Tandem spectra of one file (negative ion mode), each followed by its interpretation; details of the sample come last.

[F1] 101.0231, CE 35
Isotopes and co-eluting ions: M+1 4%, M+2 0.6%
tall: 57.033 [C3H5O- (loss of CO2)], 101.023 [C4H5O3- (precursor)]
short: 68.071, 73.028 [C3H5O2- (loss of CO)], 74.001, 74.019, 83.013 [C4H3O2- (loss of H2O)]
ID: The ion is C4H5O3-. Eluted at 400 s.

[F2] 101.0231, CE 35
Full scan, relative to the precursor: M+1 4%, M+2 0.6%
tall: 57.033 [C3H5O- (loss of CO2)], 101.023 [C4H5O3- (precursor)]
short: 73.028 [C3H5O2- (loss of CO)], 74.071, 74.084, 83.013 [C4H3O2- (loss of H2O)]
ID: The ion is C4H5O3-. Eluted at 313 s.

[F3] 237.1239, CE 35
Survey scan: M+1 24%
tall: 237.124 [C12H17N2O3- (precursor)]
short: 64.007, 64.070, 87.044 [C4H7O2-], 150.128 [C10H16N- (loss of C2HNO3)], 178.095, 179.107 [C11H15O2- (loss of CH2N2O)], 182.887, 193.134 [C11H17N2O- (loss of CO2)], 196.167, 226.277, 226.288
ID: The ion is C12H17N2O3-. Eluted at 289 s.

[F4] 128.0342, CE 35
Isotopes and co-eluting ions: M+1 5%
tall: 128.034 [C5H6NO3- (precursor)]
short: 59.027, 63.996, 79.956, 82.029 [C4H4NO- (loss of CH2O2)], 84.044 [C4H6NO- (loss of CO2)]
ID: The ion is C5H6NO3-. Eluted at 425 s.

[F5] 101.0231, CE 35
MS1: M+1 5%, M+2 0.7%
tall: 57.033 [C3H5O- (loss of CO2)], 101.023 [C4H5O3- (precursor)]
short: 61.901, 68.037, 73.028 [C3H5O2- (loss of CO)], 73.896, 74.046, 74.097, 83.013 [C4H3O2- (loss of H2O)]
ID: The ion is C4H5O3-. Eluted at 302 s.

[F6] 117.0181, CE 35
tall: 73.028 [C3H5O2- (loss of CO2)]
medium: 99.925, 117.018 [C4H5O4- (precursor)]
short: 60.992, 71.049, 90.009, 99.008 [C4H3O3- (loss of H2O)]
ID: The ion is C4H5O4-. Eluted at 412 s.

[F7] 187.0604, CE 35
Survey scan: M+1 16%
tall: 143.070 [C7H11O3- (loss of CO2)]
medium: 83.013 [C4H3O2-], 187.061 [C8H11O5- (precursor)]
short: 52.045, 81.070 [C6H9-], 87.044 [C4H7O2-], 88.047, 97.064, 99.080 [C6H11O- (loss of C2O4)], 101.004, 102.055, 113.060 [C6H9O2- (loss of C2H2O3)], 125.060 [C7H9O2- (loss of CH2O3)], 133.051, 144.982, 151.877
ID: The ion is C8H11O5-. Eluted at 304 s.

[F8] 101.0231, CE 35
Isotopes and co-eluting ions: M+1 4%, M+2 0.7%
tall: 57.033 [C3H5O- (loss of CO2)], 101.023 [C4H5O3- (precursor)]
short: 51.021, 55.966, 73.028 [C3H5O2- (loss of CO)], 77.887, 83.013 [C4H3O2- (loss of H2O)], 94.043
ID: The ion is C4H5O3-. Eluted at 368 s.

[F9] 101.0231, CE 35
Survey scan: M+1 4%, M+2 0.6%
tall: 57.033 [C3H5O- (loss of CO2)], 101.023 [C4H5O3- (precursor)]
short: 71.930, 73.028 [C3H5O2- (loss of CO)], 76.884, 79.056, 83.013 [C4H3O2- (loss of H2O)]
ID: The ion is C4H5O3-. Eluted at 411 s.

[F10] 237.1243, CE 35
tall: 237.124 [C12H17N2O3- (precursor)]
short: 95.918, 131.890, 150.128 [C10H16N- (loss of C2HNO3)], 179.107 [C11H15O2- (loss of CH2N2O)], 193.134 [C11H17N2O- (loss of CO2)], 220.819, 220.831
ID: The ion is C12H17N2O3-. Eluted at 366 s.

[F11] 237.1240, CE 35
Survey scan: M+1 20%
tall: 237.124 [C12H17N2O3- (precursor)]
short: 63.904, 64.013, 75.893, 150.128 [C10H16N- (loss of C2HNO3)], 179.107 [C11H15O2- (loss of CH2N2O)], 182.963, 185.946, 191.118 [C11H15N2O- (loss of CH2O2)], 193.134 [C11H17N2O- (loss of CO2)], 200.250
ID: The ion is C12H17N2O3-. Eluted at 311 s.

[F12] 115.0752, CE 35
tall: 115.075 [C6H11O2- (precursor)]
medium: 59.013 [C2H3O2- (loss of C4H8)], 71.013 [C3H3O2- (loss of C3H8)], 71.049 [C4H7O- (loss of C2H4O)]
short: 73.039, 82.947, 96.114, 97.930
ID: C6H11O2-; most likely C6H12O2 as [M-H]-. No structure assigned. Eluted at 308 s.
Structure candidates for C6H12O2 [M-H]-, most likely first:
  0.22 hexanoate, CCCCCC(=O)O
  0.11 2-ethylbutyric acid, CCC(CC)C(=O)O
  0.10 4-Methylvaleric acid, CC(C)CCC(=O)O
  0.05 Cyclohexane-1,2-diol, OC1CCCCC1O
  0.04 Methyl pentanoate, CCCCC(=O)OC
  0.48 other

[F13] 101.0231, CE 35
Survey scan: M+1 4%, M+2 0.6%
tall: 57.033 [C3H5O- (loss of CO2)], 101.023 [C4H5O3- (precursor)]
short: 60.016, 65.882, 73.028 [C3H5O2- (loss of CO)], 75.015, 83.013 [C4H3O2- (loss of H2O)], 92.903
ID: The ion is C4H5O3-. Eluted at 389 s.

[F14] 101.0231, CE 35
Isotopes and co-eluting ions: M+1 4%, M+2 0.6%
tall: 57.033 [C3H5O- (loss of CO2)], 101.023 [C4H5O3- (precursor)]
short: 50.060, 55.018 [C3H3O- (loss of CH2O2)], 73.028 [C3H5O2- (loss of CO)], 83.013 [C4H3O2- (loss of H2O)], 92.068
ID: The ion is C4H5O3-. Eluted at 324 s.

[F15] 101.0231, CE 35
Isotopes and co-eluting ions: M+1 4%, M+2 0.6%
tall: 57.033 [C3H5O- (loss of CO2)], 101.023 [C4H5O3- (precursor)]
short: 55.018 [C3H3O- (loss of CH2O2)], 73.028 [C3H5O2- (loss of CO)], 75.972, 83.013 [C4H3O2- (loss of H2O)]
ID: The ion is C4H5O3-. Eluted at 357 s.

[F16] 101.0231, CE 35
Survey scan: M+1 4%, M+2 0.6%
tall: 57.033 [C3H5O- (loss of CO2)], 101.023 [C4H5O3- (precursor)]
short: 55.018 [C3H3O- (loss of CH2O2)], 66.012, 73.028 [C3H5O2- (loss of CO)], 74.034, 74.052, 83.013 [C4H3O2- (loss of H2O)], 86.964
ID: The ion is C4H5O3-. Eluted at 335 s.

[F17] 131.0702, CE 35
tall: 85.065 [C5H9O- (loss of CH2O2)], 131.070 [C6H11O3- (precursor)]
short: 89.013, 91.029, 96.077
ID: The ion is C6H11O3-. Eluted at 276 s.

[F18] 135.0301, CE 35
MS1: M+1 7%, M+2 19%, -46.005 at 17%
tall: 92.024 [C4H2N3- (loss of HNCO)], 135.030 [C5H3N4O- (precursor)]
short: 64.018 [C4H2N- (loss of CHN3O)], 65.013, 93.028, 97.040, 107.024, 107.035, 108.032, 108.038
ID: The ion is C5H3N4O-. Eluted at 262 s.

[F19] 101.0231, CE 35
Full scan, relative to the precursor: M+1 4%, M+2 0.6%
tall: 57.033 [C3H5O- (loss of CO2)], 101.023 [C4H5O3- (precursor)]
short: 62.906, 73.028 [C3H5O2- (loss of CO)], 73.908, 73.974, 73.981, 83.013 [C4H3O2- (loss of H2O)], 92.035
ID: The ion is C4H5O3-. Eluted at 423 s.

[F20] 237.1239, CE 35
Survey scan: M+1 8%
tall: 237.124 [C12H17N2O3- (precursor)]
short: 137.071 [C7H9N2O-], 150.128 [C10H16N- (loss of C2HNO3)], 178.854, 178.864, 179.107 [C11H15O2- (loss of CH2N2O)], 193.134 [C11H17N2O- (loss of CO2)]
ID: The ion is C12H17N2O3-. Eluted at 322 s.

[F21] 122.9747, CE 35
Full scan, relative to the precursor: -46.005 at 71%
tall: 79.956, 122.975 [C2H3O4S- (precursor)]
medium: 81.045, 94.980 [CH3O3S- (loss of CO)]
short: 52.018, 56.995, 58.029, 60.992 [CHO3- (loss of CH2OS)], 64.969 [HO2S- (loss of C2H2O2)], 80.964 [HO3S- (loss of C2H2O)], 82.029, 82.867, 96.044, 115.912
ID: The ion is C2H3O4S-. Likely class: Organic sulfonic acids and derivatives. Eluted at 427 s.

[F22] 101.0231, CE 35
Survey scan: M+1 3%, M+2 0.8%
tall: 57.033 [C3H5O- (loss of CO2)], 101.023 [C4H5O3- (precursor)]
short: 56.995, 60.992 [CHO3- (loss of C3H4)], 73.028 [C3H5O2- (loss of CO)], 83.013 [C4H3O2- (loss of H2O)]
ID: The ion is C4H5O3-. Eluted at 279 s.

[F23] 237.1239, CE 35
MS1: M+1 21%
tall: 237.124 [C12H17N2O3- (precursor)]
short: 124.076 [C7H10NO-], 141.114, 150.128 [C10H16N- (loss of C2HNO3)], 179.107 [C11H15O2- (loss of CH2N2O)], 193.134 [C11H17N2O- (loss of CO2)]
ID: The ion is C12H17N2O3-. Eluted at 344 s.

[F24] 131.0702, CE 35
tall: 85.065 [C5H9O- (loss of CH2O2)], 131.070 [C6H11O3- (precursor)]
medium: 89.013
short: 58.949, 58.964, 65.013, 82.965, 85.028 [C4H5O2- (loss of C2H6O)], 91.029
ID: The ion is C6H11O3-. Eluted at 298 s.

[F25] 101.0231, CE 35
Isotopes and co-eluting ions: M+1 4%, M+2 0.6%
tall: 57.033 [C3H5O- (loss of CO2)], 101.023 [C4H5O3- (precursor)]
short: 66.020, 73.028 [C3H5O2- (loss of CO)], 75.055, 83.013 [C4H3O2- (loss of H2O)]
ID: The ion is C4H5O3-. Eluted at 346 s.

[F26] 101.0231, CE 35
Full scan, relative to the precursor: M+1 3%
tall: 57.033 [C3H5O- (loss of CO2)], 101.023 [C4H5O3- (precursor)]
medium: 56.995
short: 58.029, 60.992 [CHO3- (loss of C3H4)], 72.909, 73.028 [C3H5O2- (loss of CO)], 74.992, 76.044, 83.013 [C4H3O2- (loss of H2O)]
ID: The ion is C4H5O3-. Eluted at 268 s.

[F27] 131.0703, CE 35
tall: 85.065 [C5H9O- (loss of CH2O2)], 131.070 [C6H11O3- (precursor)]
medium: 65.013, 85.028 [C4H5O2- (loss of C2H6O)], 89.013
short: 57.032, 87.044 [C4H7O2- (loss of C2H4O)]
ID: The ion is C6H11O3-. Eluted at 265 s.

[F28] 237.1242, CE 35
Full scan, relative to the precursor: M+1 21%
tall: 237.124 [C12H17N2O3- (precursor)]
short: 63.910, 75.964, 78.033, 150.128 [C10H16N- (loss of C2HNO3)], 179.107 [C11H15O2- (loss of CH2N2O)], 191.118 [C11H15N2O- (loss of CH2O2)], 193.134 [C11H17N2O- (loss of CO2)], 203.200, 221.242
ID: The ion is C12H17N2O3-. Eluted at 355 s.

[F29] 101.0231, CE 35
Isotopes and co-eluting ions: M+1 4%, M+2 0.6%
tall: 57.033 [C3H5O- (loss of CO2)], 101.023 [C4H5O3- (precursor)]
short: 57.888, 73.028 [C3H5O2- (loss of CO)], 74.065, 83.013 [C4H3O2- (loss of H2O)]
ID: The ion is C4H5O3-. Eluted at 290 s.

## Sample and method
Mass spectrometer: Q Exactive
Material: standard mix of compounds in water
Method: HILIC negative mode DDA
Run type: standard
Sample: sample source: Standards; chromatography: HILIC; SeQuant ZIC- pHILIC (150 x 2.1mm,5um)
Study: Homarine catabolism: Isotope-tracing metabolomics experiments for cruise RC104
